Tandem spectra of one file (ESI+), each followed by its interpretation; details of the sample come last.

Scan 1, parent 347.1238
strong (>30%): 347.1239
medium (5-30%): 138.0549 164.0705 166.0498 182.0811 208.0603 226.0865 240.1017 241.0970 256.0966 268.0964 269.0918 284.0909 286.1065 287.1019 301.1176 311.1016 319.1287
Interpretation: Ion C17H19N2O6+, likely [M+H]+ of C17H18N2O6; structure open. RT = 151 s.
Peak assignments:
  m/z 138.0549 C7H8NO2+
  m/z 164.0705 C9H10NO2+
  m/z 166.0498 C8H8NO3+
  m/z 182.0811 C9H12NO3+
  m/z 208.0603 C10H10NO4+
  m/z 226.0865 C14H12NO2+
  m/z 240.1017 C15H14NO2+
  m/z 241.0970 C14H13N2O2+
  m/z 256.0966 C15H14NO3+ (loss of C2H5NO3)
  m/z 268.0964 C16H14NO3+ (loss of CH5NO3)
  m/z 269.0918 C15H13N2O3+ (loss of C2H6O3)
  m/z 284.0909 C16H14NO4+ (loss of CH5NO2)
  m/z 286.1065 C16H16NO4+ (loss of CH3NO2)
  m/z 287.1019 C15H15N2O4+ (loss of C2H4O2)
  m/z 301.1176 C16H17N2O4+ (loss of CH2O2)
  m/z 311.1016 C17H15N2O4+ (loss of 2 H2O)
  m/z 319.1287 C16H19N2O5+ (loss of CO)
  m/z 347.1239 precursor

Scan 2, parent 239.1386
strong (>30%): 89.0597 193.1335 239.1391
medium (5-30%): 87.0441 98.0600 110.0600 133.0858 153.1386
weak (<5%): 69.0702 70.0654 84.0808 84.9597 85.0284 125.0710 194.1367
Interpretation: Ion formula C12H19N2O3+; adduct and structure open. RT = 151 s.
Peak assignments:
  m/z 69.0702 C5H9+
  m/z 70.0654 C4H8N+
  m/z 84.0808 C5H10N+
  m/z 85.0284 C4H5O2+
  m/z 87.0441 C4H7O2+
  m/z 98.0600 C5H8NO+
  m/z 110.0600 C6H8NO+
  m/z 125.0710 C6H9N2O+
  m/z 153.1386 C9H17N2+ (loss of C3H2O3)
  m/z 193.1335 C11H17N2O+ (loss of CH2O2)
  m/z 239.1391 precursor

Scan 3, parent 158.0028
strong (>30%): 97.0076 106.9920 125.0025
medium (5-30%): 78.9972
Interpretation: Unknown. RT = 155 s

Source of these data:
Organism: Homo sapiens
Mass spectrometer: Q Exactive
Study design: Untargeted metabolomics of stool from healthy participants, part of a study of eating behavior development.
Method: C18 RP-UHPLC, Q Exactive, positive mode
Clinical group: healthy
Extract: ethanol-water (9:1)
Material: stool
Dataset: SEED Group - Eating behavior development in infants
Keywords: Metabolomics
Repository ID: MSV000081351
